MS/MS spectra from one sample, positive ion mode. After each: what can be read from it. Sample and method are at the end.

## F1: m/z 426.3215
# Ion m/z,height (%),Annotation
426.3209,100,C24H44NO5+ (precursor)
408.3109,13,C24H42NO4+ (loss of H2O)
362.2691,5,C22H36NO3+ (loss of C2H8O2)
277.2157,4,C18H29O2+ (loss of C6H15NO3)
158.0812,8,C7H12NO3+
137.0961,3,C9H13O+
119.0855,6,C9H11+
116.0705,3,C5H10NO2+
109.1012,4,C8H13+
107.0855,4,C8H11+
98.0600,19,C5H8NO+
95.0855,5,C7H11+
93.0699,5,C7H9+
91.0542,4,C7H7+
87.0441,13,C4H7O2+
86.0601,13,C4H8NO+
81.0700,6,C6H9+
79.0544,4,C6H7+
ID: The ion is C24H44NO5+. (p = 0.92). It comes off at 9.6 min.

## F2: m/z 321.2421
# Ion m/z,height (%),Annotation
321.2418,28,C20H33O3+ (precursor)
275.2002,68,
177.1275,18,C12H17O+ (loss of C8H16O2)
151.1118,100,C10H15O+ (loss of C10H18O2)
149.0962,22,C10H13O+ (loss of C10H20O2)
145.1012,16,C11H13+ (loss of C9H20O3)
133.1012,19,C10H13+ (loss of C10H20O3)
125.0961,18,C8H13O+ (loss of C12H20O2)
119.0855,19,C9H11+
107.0855,46,C8H11+
105.0699,21,C8H9+
97.0648,16,C6H9O+
95.0855,25,C7H11+
95.0492,28,C6H7O+
93.0699,26,C7H9+
91.0543,21,C7H7+
81.0701,27,C6H9+
79.0544,28,C6H7+
ID: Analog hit: FA 18:3;O | [M+H]+ | delta +26.0157 | +C2H2. (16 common, 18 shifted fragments) Formula C20H32O3, [M+H]+. Probably C2H2 more (two carbons and a double bond); the site is not known. The scaffold is a hypothesis. It comes off at 9.6 min.

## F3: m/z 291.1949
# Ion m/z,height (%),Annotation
291.1948,100,C18H27O3+ (precursor)
273.1846,46,C18H25O2+ (loss of H2O)
217.1588,20,C15H21O+ (loss of C3H6O2)
149.0962,38,C10H13O+ (loss of C8H14O2)
145.1012,20,C11H13+ (loss of C7H14O3)
135.0805,59,C9H11O+ (loss of C9H16O2)
131.0856,23,C10H11+ (loss of C8H16O3)
119.0855,22,C9H11+ (loss of C9H16O3)
109.0648,42,C7H9O+ (loss of C11H18O2)
107.0855,25,C8H11+ (loss of C10H16O3)
107.0491,38,C7H7O+ (loss of C11H20O2)
105.0699,27,C8H9+ (loss of C10H18O3)
99.0077,24,C4H3O3+ (loss of C14H24)
95.0855,18,C7H11+ (loss of C11H16O3)
93.0699,29,C7H9+ (loss of C11H18O3)
91.0543,22,C7H7+
81.0700,25,C6H9+
79.0544,27,C6H7+
ID: The ion is C18H27O3+. (p = 1.00). It comes off at 9.7 min.

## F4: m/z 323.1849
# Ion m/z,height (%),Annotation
305.1743,47,C18H25O4+ (loss of H2O)
287.1638,53,C18H23O3+ (loss of 2 H2O)
277.2157,88,
147.1168,44,C11H15+ (loss of C7H12O5)
133.1012,54,C10H13+ (loss of C8H14O5)
125.0961,60,C8H13O+ (loss of C10H14O4)
123.0805,43,C8H11O+
121.1013,44,C9H13+
119.0855,45,C9H11+
107.0856,86,C8H11+
105.0699,51,C8H9+
99.0805,60,C6H11O+
97.1012,63,C7H13+
95.0856,66,C7H11+
93.0699,100,C7H9+
91.0542,47,C7H7+
81.0700,96,C6H9+
79.0544,68,C6H7+
ID: The ion is C18H27O5+. (p = 1.00). It comes off at 9.7 min.

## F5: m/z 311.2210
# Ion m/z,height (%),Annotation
293.2109,59,C18H29O3+ (loss of H2O)
275.2001,100,C18H27O2+ (loss of 2 H2O)
189.1123,36,C9H17O4+ (loss of C9H14)
145.1013,28,C11H13+ (loss of C7H18O4)
133.1013,36,C10H13+ (loss of C8H18O4)
125.0962,60,C8H13O+ (loss of C10H18O3)
121.1012,31,C9H13+ (loss of C9H18O4)
119.0856,39,C9H11+ (loss of C9H20O4)
109.1012,81,C8H13+
107.0856,54,C8H11+
105.0699,37,C8H9+
97.1012,60,C7H13+
95.0855,74,C7H11+
93.0699,58,C7H9+
91.0543,35,C7H7+
83.0856,30,C6H11+
81.0701,82,C6H9+
79.0544,44,C6H7+
ID: The ion is C18H31O4+. (p = 1.00). It comes off at 9.7 min.

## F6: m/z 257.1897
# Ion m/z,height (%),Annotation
257.1901,86,C18H25O+ (precursor)
239.1796,34,C18H23+ (loss of H2O)
197.1325,20,C15H17+ (loss of C3H8O)
183.1168,22,C14H15+ (loss of C4H10O)
173.1327,13,C13H17+ (loss of C5H8O)
171.1169,28,C13H15+ (loss of C5H10O)
169.1012,18,C13H13+ (loss of C5H12O)
159.1169,33,C12H15+ (loss of C6H10O)
157.1012,27,C12H13+ (loss of C6H12O)
145.1012,100,C11H13+ (loss of C7H12O)
143.0856,22,C11H11+ (loss of C7H14O)
133.1012,10,C10H13+ (loss of C8H12O)
131.0855,51,C10H11+ (loss of C8H14O)
129.0699,15,C10H9+ (loss of C8H16O)
117.0699,26,C9H9+ (loss of C9H16O)
95.0855,15,C7H11+ (loss of C11H14O)
91.0543,10,C7H7+ (loss of C11H18O)
81.0700,15,C6H9+ (loss of C12H16O)
ID: The ion is C18H25O+. (p = 1.00). It comes off at 9.7 min.

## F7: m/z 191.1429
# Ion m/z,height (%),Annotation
191.1430,100,C13H19O+ (precursor)
173.1325,50,C13H17+ (loss of H2O)
149.1326,11,C11H17+ (loss of C2H2O)
149.0961,12,C10H13O+ (loss of C3H6)
147.1168,16,C11H15+ (loss of C2H4O)
145.1012,12,C11H13+ (loss of C2H6O)
135.0804,68,C9H11O+ (loss of C4H8)
133.1012,24,C10H13+ (loss of C3H6O)
131.0855,40,C10H11+ (loss of C3H8O)
123.0804,16,C8H11O+ (loss of C5H8)
121.1012,37,C9H13+ (loss of C4H6O)
119.0856,11,C9H11+ (loss of C4H8O)
109.1012,73,C8H13+ (loss of C5H6O)
109.0648,23,C7H9O+ (loss of C6H10)
107.0855,42,C8H11+ (loss of C5H8O)
105.0699,23,C8H9+ (loss of C5H10O)
95.0492,10,C6H7O+ (loss of C7H12)
71.0494,17,C4H7O+ (loss of C9H12)
ID: The ion is C13H19O+. (p = 1.00). It comes off at 9.7 min.

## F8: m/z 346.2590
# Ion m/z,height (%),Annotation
275.2003,11,C18H27O2+ (loss of H9NO3)
254.2476,34,C16H32NO+ (loss of C2H4O4)
226.2168,8,C14H28NO+ (loss of C4H8O4)
189.1120,6,C9H17O4+ (loss of C9H19NO)
183.1746,5,C12H23O+ (loss of C6H13NO4)
173.1172,38,C9H17O3+ (loss of C9H19NO2)
155.1066,12,C9H15O2+ (loss of C9H21NO3)
125.0961,6,C8H13O+
119.0855,72,C9H11+
117.0698,9,C9H9+
109.1012,24,C8H13+
107.0855,10,C8H11+
97.1011,6,C7H13+
95.0855,8,C7H11+
93.0699,6,C7H9+
91.0542,100,C7H7+
81.0700,10,C6H9+
79.0544,6,C6H7+
ID: The ion is C18H36NO5+. (p = 0.99). It comes off at 9.7 min.

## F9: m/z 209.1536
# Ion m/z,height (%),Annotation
209.1535,12,C13H21O2+ (precursor)
191.1430,24,C13H19O+ (loss of H2O)
173.1324,6,C13H17+ (loss of 2 H2O)
163.0390,15,
153.0912,5,C9H13O2+ (loss of C4H8)
151.1117,5,C10H15O+ (loss of C3H6O)
149.0960,3,
135.0804,20,C9H11O+ (loss of C4H10O)
133.1011,4,
131.0854,4,C10H11+ (loss of C3H10O2)
123.0804,12,C8H11O+ (loss of C5H10O)
121.1012,5,C9H13+ (loss of C4H8O2)
109.1012,7,C8H13+ (loss of C5H8O2)
109.0648,100,C7H9O+ (loss of C6H12O)
107.0855,7,C8H11+ (loss of C5H10O2)
95.0855,7,C7H11+ (loss of C6H10O2)
93.0700,3,
81.0700,5,C6H9+ (loss of C7H12O2)
ID: The ion is C13H21O2+. May be an in-source fragment. (p = 1.00). It comes off at 9.7 min.

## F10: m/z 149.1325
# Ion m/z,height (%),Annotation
149.1325,100,C11H17+ (precursor)
131.0853,2,
121.1011,22,C9H13+ (loss of C2H4)
121.0646,6,
121.0283,5,
120.0572,2,
109.0648,2,
107.0855,52,C8H11+ (loss of C3H6)
107.0491,22,
105.0699,4,C8H9+ (loss of C3H8)
95.0855,9,C7H11+ (loss of C4H6)
95.0490,5,
93.0699,55,C7H9+ (loss of C4H8)
91.0542,12,C7H7+ (loss of C4H10)
83.0856,3,C6H11+ (loss of C5H6)
81.0700,57,C6H9+ (loss of C5H8)
81.0336,1,
79.0544,27,C6H7+ (loss of C5H10)
ID: The ion is C11H17+. (p = 1.00). It comes off at 9.7 min.

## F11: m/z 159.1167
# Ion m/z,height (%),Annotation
159.1169,100,C12H15+ (precursor)
148.9770,22,
146.9613,11,
144.0935,6,C11H12+•
135.9702,7,
131.0856,54,C10H11+ (loss of C2H4)
130.9663,8,
129.0700,4,C10H9+ (loss of C2H6)
128.9508,10,
117.9596,14,
117.0699,39,C9H9+ (loss of C3H6)
105.0699,11,C8H9+ (loss of C4H6)
94.9436,4,
91.0542,13,C7H7+ (loss of C5H8)
79.0544,4,C6H7+ (loss of C6H8)
76.9332,8,
72.9374,5,
71.9296,8,
ID: The ion is C12H15+. (p = 0.96). It comes off at 9.7 min.

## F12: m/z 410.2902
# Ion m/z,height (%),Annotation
392.2799,6,C23H38NO4+ (loss of H2O)
374.3420,25,
364.2852,8,C22H38NO3+ (loss of CH2O2)
282.2787,11,C18H36NO+ (loss of C5H4O4)
275.2003,7,C18H27O2+ (loss of C5H13NO3)
254.2479,7,C16H32NO+ (loss of C7H8O4)
119.0856,100,C9H11+
118.0862,10,C5H12NO2+
117.0698,9,C9H9+
107.0855,7,C8H11+
105.0700,5,C8H9+
97.1013,6,C7H13+
95.0491,10,C6H7O+
93.0699,6,C7H9+
91.0542,55,C7H7+
81.0700,10,C6H9+
79.0544,6,C6H7+
72.0811,20,C4H10N+
ID: The ion is C23H40NO5+. (p = 0.95). It comes off at 9.8 min.

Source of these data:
Study organism: Solanum lycopersicum
Acquired on: Q Exactive
This injection: method: Scherzo column, positive ESI, Q Exactive; extract: methanol-water (1:1)
Dataset: Tomato Endophyte Positive Mode
